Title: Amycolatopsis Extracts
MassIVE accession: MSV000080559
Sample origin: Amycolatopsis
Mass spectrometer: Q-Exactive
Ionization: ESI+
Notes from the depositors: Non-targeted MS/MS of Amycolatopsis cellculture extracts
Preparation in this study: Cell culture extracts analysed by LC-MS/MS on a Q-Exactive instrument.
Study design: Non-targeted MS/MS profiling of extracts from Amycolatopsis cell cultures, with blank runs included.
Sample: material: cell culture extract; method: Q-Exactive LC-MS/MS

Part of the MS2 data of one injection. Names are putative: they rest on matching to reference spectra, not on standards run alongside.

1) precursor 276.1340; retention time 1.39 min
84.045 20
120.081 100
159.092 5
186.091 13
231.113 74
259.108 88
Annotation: The ion is C14H18N3O3+. Likely class: Carboxylic acids and derivatives. Confidence 1.00.
Peak formulas, by exact mass: 84.045 C4H6NO+ loss of C10H12N2O2; 120.081 C8H10N+ loss of C6H8N2O3; 159.092 C10H11N2+ loss of C4H7NO3; 186.091 C12H12NO+ loss of C2H6N2O2; 231.113 C13H15N2O2+ loss of CH3NO; 259.108 C14H15N2O3+ loss of NH3
Candidates for C14H17N3O3 [M+H]+, with the chance of each: Cyclo(S-Phe-S-Gln), NC(=O)CCC1NC(=O)C(Cc2ccccc2)NC1=O, p=0.30; not listed, p=0.70

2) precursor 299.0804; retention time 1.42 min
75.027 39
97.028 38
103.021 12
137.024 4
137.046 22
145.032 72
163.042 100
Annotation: Putatively 5'-Methylthioinosine (C11H14N4O4S, [M+H]+): CSCC1OC(n2cnc3c(=O)nc[nH]c32)C(O)C1O. Belongs to Nucleosides, nucleotides, and analogues > 5-deoxyribonucleosides.
Peak formulas, by exact mass: 75.027 C3H7S+; 97.028 C5H5O2+; 103.021 C4H7OS+ loss of C7H8N4O3; 137.046 C5H5N4O+ (piece *n1cnc2c(=O)nc[nH]c21); 145.032 C6H9O2S+ loss of C5H6N4O2; 163.042 C6H11O3S+ (piece *C1OC(CSC)C(O)C1O)

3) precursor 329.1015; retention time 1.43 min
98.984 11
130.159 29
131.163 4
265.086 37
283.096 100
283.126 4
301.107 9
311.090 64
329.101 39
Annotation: The ion is C18H17O6+. Confidence 0.95.
Peak formulas, by exact mass: 265.086 C17H13O3+ loss of CH2O2 + H2O; 283.096 C17H15O4+ loss of CH2O2; 301.107 C17H17O5+ loss of CO; 311.090 C18H15O5+ loss of H2O; 329.101 C18H17O6+ (precursor)

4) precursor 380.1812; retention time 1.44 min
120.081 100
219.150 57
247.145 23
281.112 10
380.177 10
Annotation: Ion C18H26N3O6+, likely [M+H]+ of C18H25N3O6; structure open. Likely class: Polypeptides. Confidence 0.99.
Peak formulas, by exact mass: 120.081 C8H10N+; 219.150 C13H19N2O+ loss of C5H7NO5; 247.145 C14H19N2O2+ loss of C4H7NO4; 281.112 C13H17N2O5+ loss of C5H9NO; 380.177 C18H26N3O6+ (precursor)
Candidates for C18H25N3O6 [M+H]+, with the chance of each: Phe-Val-Asp, CC(C)C(NC(=O)C(N)Cc1ccccc1)C(=O)NC(CC(=O)O)C(=O)O, p=0.19; Val-Phe-Asp, CC(C)C(N)C(=O)NC(Cc1ccccc1)C(=O)NC(CC(=O)O)C(=O)O, p=0.03; not listed, p=0.78

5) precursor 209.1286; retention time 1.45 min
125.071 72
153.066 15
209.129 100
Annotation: The ion is C11H17N2O2+. Confidence 0.97.
Peak formulas, by exact mass: 125.071 C6H9N2O+ loss of C5H8O; 153.066 C7H9N2O2+ loss of C4H8; 209.129 C11H17N2O2+ (precursor)

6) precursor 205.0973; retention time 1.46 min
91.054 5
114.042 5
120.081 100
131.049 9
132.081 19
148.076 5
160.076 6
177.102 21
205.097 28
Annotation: The ion is C11H13N2O2+. Likely class: Carboxylic acids and derivatives. Confidence 1.00.
Peak formulas, by exact mass: 91.054 C7H7+ loss of C4H6N2O2; 120.081 C8H10N+ loss of C3H3NO2; 131.049 C9H7O+ loss of C2H6N2O; 132.081 C9H10N+ loss of C2H3NO2; 148.076 C9H10NO+ loss of C2H3NO; 160.076 C10H10NO+ loss of CH3NO; 177.102 C10H13N2O+ loss of CO; 205.097 C11H13N2O2+ (precursor)

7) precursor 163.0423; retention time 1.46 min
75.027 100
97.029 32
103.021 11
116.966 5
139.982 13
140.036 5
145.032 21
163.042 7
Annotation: The ion is C6H11O3S+. Confidence 0.99.
Peak formulas, by exact mass: 75.027 C3H7S+ loss of C3H4O3; 97.029 C5H5O2+ loss of CH6OS; 103.021 C4H7OS+ loss of C2H4O2; 145.032 C6H9O2S+ loss of H2O; 163.042 C6H11O3S+ (precursor)

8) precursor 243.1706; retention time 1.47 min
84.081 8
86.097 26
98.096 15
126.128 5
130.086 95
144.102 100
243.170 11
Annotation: Ion C12H23N2O3+, likely [M+H]+ of C12H22N2O3; structure open. Likely class: Carboxylic acids and derivatives. Confidence 0.92.
Peak formulas, by exact mass: 84.081 C5H10N+ loss of C7H13NO3; 86.097 C5H12N+ loss of C7H11NO3; 98.096 C6H12N+ loss of C6H11NO3; 126.128 C8H16N+ loss of C4H7NO3; 130.086 C6H12NO2+ loss of C6H11NO; 144.102 C7H14NO2+ loss of C5H9NO; 243.170 C12H23N2O3+ (precursor)

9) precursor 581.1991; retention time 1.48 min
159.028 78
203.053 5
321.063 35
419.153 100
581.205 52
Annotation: No annotation.

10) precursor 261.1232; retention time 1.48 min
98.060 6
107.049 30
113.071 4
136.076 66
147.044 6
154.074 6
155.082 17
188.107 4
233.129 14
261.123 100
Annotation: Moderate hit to cyclo(tyrosyl-prolyl), O=C1C(Cc2ccc(O)cc2)N=C(O)C2CCCN12; C14H16N2O3 as [M+H]+. The formula is firmer than the structure. Compound class: Carboxylic acids and derivatives.
Peak formulas, by exact mass: 98.060 C5H8NO+ loss of C9H9NO2; 107.049 C7H7O+ loss of C7H10N2O2; 113.071 C5H9N2O+ loss of C9H8O2; 136.076 C8H10NO+ loss of C6H7NO2; 147.044 C9H7O2+ loss of C5H10N2O; 155.082 C7H11N2O2+ loss of C7H6O; 188.107 C12H14NO+ loss of C2H3NO2; 233.129 C13H17N2O2+ loss of CO; 261.123 C14H17N2O3+ (precursor)

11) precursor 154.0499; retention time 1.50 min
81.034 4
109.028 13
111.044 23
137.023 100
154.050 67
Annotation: The ion is C7H8NO3+. Likely class: Benzene and substituted derivatives. Confidence 1.00.
Peak formulas, by exact mass: 81.034 C5H5O+ loss of C2H3NO2; 109.028 C6H5O2+ loss of CH3NO; 111.044 C6H7O2+ loss of HNCO; 137.023 C7H5O3+ loss of NH3; 154.050 C7H8NO3+ (precursor)

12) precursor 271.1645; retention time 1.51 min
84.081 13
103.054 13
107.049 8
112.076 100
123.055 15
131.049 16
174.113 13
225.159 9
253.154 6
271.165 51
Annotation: Ion C13H23N2O4+, likely [M+H]+ of C13H22N2O4; structure open. Likely class: Carboxylic acids and derivatives. Confidence 0.95.
Peak formulas, by exact mass: 84.081 C5H10N+ loss of C8H13NO4; 103.054 C8H7+ loss of C5H16N2O4; 107.049 C7H7O+ loss of C6H16N2O3; 112.076 C6H10NO+ loss of C7H13NO3; 123.055 C6H7N2O+ loss of C7H16O3; 131.049 C9H7O+ loss of C4H16N2O3; 174.113 C8H16NO3+ loss of C5H7NO; 225.159 C12H21N2O2+ loss of CH2O2; 253.154 C13H21N2O3+ loss of H2O; 271.165 C13H23N2O4+ (precursor)

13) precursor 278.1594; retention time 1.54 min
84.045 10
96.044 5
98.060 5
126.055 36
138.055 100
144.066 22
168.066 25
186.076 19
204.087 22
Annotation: Ion C12H24NO6+, likely [M+H]+ of C12H23NO6; structure open. Confidence 0.99.
Peak formulas, by exact mass: 84.045 C4H6NO+ loss of C8H18O5; 96.044 C5H6NO+ loss of C7H18O5; 98.060 C5H8NO+ loss of C7H16O5; 126.055 C6H8NO2+ loss of C6H16O4; 138.055 C7H8NO2+ loss of C5H16O4; 144.066 C6H10NO3+ loss of C6H14O3; 204.087 C8H14NO5+ loss of C4H10O
Candidates for C12H23NO6 [M+H]+, with the chance of each: CCCCOC1OC(CO)C(O)C(O)C1NC(C)=O, p=0.07; CCC(C)OC1OC(CO)C(O)C(O)C1NC(C)=O, p=0.06; not listed, p=0.87

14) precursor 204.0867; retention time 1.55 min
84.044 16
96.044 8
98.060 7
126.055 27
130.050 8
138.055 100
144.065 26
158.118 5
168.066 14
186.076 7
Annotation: The ion is C8H14NO5+. Likely class: Organooxygen compounds. Confidence 1.00.
Peak formulas, by exact mass: 84.044 C4H6NO+ loss of C4H8O4; 96.044 C5H6NO+ loss of C3H8O4; 98.060 C5H8NO+ loss of C3H6O4; 126.055 C6H8NO2+ loss of C2H6O3; 130.050 C5H8NO3+ loss of C3H6O2; 138.055 C7H8NO2+ loss of CH6O3; 144.065 C6H10NO3+ loss of C2H4O2; 168.066 C8H10NO3+ loss of 2 H2O; 186.076 C8H12NO4+ loss of H2O

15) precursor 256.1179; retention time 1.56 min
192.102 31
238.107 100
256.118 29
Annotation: Ion C12H18NO5+, likely [M+H]+ of C12H17NO5; structure open. Likely class: Carboxylic acids and derivatives. Confidence 0.98.
Peak formulas, by exact mass: 192.102 C11H14NO2+ loss of CH2O2 + H2O; 238.107 C12H16NO4+ loss of H2O; 256.118 C12H18NO5+ (precursor)

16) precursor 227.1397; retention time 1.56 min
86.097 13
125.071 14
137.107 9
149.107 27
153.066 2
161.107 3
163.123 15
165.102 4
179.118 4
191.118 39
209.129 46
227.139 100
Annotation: Ion C11H19N2O3+, likely [M+H]+ of C11H18N2O3; structure open. Confidence 0.98.
Peak formulas, by exact mass: 86.097 C5H12N+ loss of C6H7NO3; 125.071 C6H9N2O+ loss of C5H10O2; 137.107 C8H13N2+ loss of C3H6O3; 149.107 C9H13N2+ loss of C2H6O3; 153.066 C7H9N2O2+ loss of C4H10O; 161.107 C10H13N2+ loss of CH6O3; 163.123 C10H15N2+ loss of CH2O2 + H2O; 165.102 C9H13N2O+ loss of C2H6O2; 179.118 C10H15N2O+ loss of CH4O2; 191.118 C11H15N2O+ loss of 2 H2O; 209.129 C11H17N2O2+ loss of H2O; 227.139 C11H19N2O3+ (precursor)
Candidates for C11H18N2O3 [M+H]+, with the chance of each: Cc1nc(C)c(CC(O)C(O)CO)nc1C (in silico), p=0.12; not listed, p=0.88

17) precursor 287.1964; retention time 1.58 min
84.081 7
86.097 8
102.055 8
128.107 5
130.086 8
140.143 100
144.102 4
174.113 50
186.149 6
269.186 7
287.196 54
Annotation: Ion C14H27N2O4+, likely [M+H]+ of C14H26N2O4; structure open. Likely class: Carboxylic acids and derivatives. Confidence 0.86.
Peak formulas, by exact mass: 84.081 C5H10N+; 86.097 C5H12N+; 102.055 C4H8NO2+ loss of C10H19NO2; 128.107 C7H14NO+ loss of C7H13NO3; 130.086 C6H12NO2+ loss of C8H15NO2; 140.143 C9H18N+ loss of C5H9NO4; 144.102 C7H14NO2+ loss of C7H13NO2; 174.113 C8H16NO3+ loss of C6H11NO; 186.149 C10H20NO2+ loss of C4H7NO2; 269.186 C14H25N2O3+ loss of H2O; 287.196 C14H27N2O4+ (precursor)

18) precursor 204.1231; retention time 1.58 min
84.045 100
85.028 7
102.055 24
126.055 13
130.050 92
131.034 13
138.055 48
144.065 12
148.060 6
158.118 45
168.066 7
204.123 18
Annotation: The ion is C9H18NO4+. Likely class: Carboxylic acids and derivatives. Confidence 1.00.
Peak formulas, by exact mass: 84.045 C4H6NO+ loss of C5H12O3; 85.028 C4H5O2+ loss of C5H13NO2; 102.055 C4H8NO2+ loss of C5H10O2; 126.055 C6H8NO2+ loss of C3H10O2; 130.050 C5H8NO3+ loss of C4H10O; 131.034 C5H7O4+ loss of C4H11N; 138.055 C7H8NO2+ loss of C2H10O2; 144.065 C6H10NO3+ loss of C3H8O; 148.060 C5H10NO4+ loss of C4H8; 158.118 C8H16NO2+ loss of CH2O2; 204.123 C9H18NO4+ (precursor)
